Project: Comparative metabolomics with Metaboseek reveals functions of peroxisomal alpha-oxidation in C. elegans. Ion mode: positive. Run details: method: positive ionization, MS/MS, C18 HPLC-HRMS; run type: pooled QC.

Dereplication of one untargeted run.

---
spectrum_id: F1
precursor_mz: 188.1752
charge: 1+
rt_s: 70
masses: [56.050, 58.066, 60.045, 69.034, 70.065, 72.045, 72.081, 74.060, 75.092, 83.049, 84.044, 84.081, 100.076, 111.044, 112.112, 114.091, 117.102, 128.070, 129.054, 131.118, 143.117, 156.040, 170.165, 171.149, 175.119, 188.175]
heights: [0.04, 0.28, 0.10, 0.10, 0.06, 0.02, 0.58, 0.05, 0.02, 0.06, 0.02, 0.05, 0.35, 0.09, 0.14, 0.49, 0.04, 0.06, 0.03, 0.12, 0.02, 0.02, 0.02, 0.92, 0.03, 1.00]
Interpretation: C9H21N3O, [M+H]+: N8-Acetylspermidine or an isomer (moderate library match). C(CCCN=C(C)O)NCCCN Could also be N1-Acetylspermidine (CC(=O)NCCCNCCCCN). Compound class: Organic acids and derivatives / Carboximidic acids and derivatives.
Annotated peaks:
  m/z 58.066 C3H8N+
  m/z 60.045 C2H6NO+
  m/z 70.065 C4H8N+
  m/z 72.045 C3H6NO+
  m/z 72.081 C4H10N+
  m/z 75.092 C3H11N2+
  m/z 84.081 C5H10N+
  m/z 100.076 C5H10NO+ (C4H12N2 lost)
  m/z 112.112 C7H14N+ (C2H8N2O lost)
  m/z 114.091 C6H12NO+ (C3H10N2 lost)
  m/z 131.118 C6H15N2O+ (C3H7N lost)
  m/z 143.117 C7H15N2O+ (C2H7N lost)
  m/z 170.165 C9H20N3+ (H2O lost)
  m/z 171.149 C9H19N2O+ (NH3 lost)
  m/z 188.175 C9H22N3O+ (precursor)

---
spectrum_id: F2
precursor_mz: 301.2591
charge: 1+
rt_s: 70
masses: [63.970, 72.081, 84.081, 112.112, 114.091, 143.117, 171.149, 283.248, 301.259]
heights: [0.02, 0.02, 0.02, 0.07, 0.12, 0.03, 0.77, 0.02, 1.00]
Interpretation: Ion C15H33N4O2+, likely [M+H]+ of C15H32N4O2; structure open. Class: Carboxylic acids and derivatives.
Candidates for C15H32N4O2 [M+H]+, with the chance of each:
  0.18 CC(=O)NCCCCNCCCNCCCCNC(C)=O (in silico)
  0.05 CC(=O)NCCCCNCCCCNCCCNC(C)=O (in silico)
  0.77 none of these
Annotated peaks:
  m/z 112.112 C7H14N+
  m/z 114.091 C6H12NO+
  m/z 171.149 C9H19N2O+
  m/z 301.259 C15H33N4O2+ (precursor)

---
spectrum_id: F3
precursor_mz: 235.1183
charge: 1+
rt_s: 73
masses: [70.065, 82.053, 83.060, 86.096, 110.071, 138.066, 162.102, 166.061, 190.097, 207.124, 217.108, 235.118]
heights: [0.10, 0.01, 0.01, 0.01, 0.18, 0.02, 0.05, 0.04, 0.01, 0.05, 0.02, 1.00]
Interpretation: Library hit: Cyclo(his-pro); C11H14N4O2; [M+H]+; O=C1NC(Cc2cnc[nH]2)C(=O)N2CCCC12. Belongs to Organic acids and derivatives / Carboxylic acids and derivatives.
Annotated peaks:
  m/z 70.065 C4H8N+
  m/z 110.071 C5H8N3+
  m/z 138.066 C6H8N3O+ (C5H7NO lost)
  m/z 162.102 C9H12N3+ (C2H3NO2 lost)
  m/z 166.061 C7H8N3O2+ (C4H7N lost)
  m/z 190.097 C10H12N3O+ (CH3NO lost)
  m/z 207.124 C10H15N4O+ (CO lost)
  m/z 217.108 C11H13N4O+ (H2O lost)
  m/z 235.118 C11H15N4O2+ (precursor)
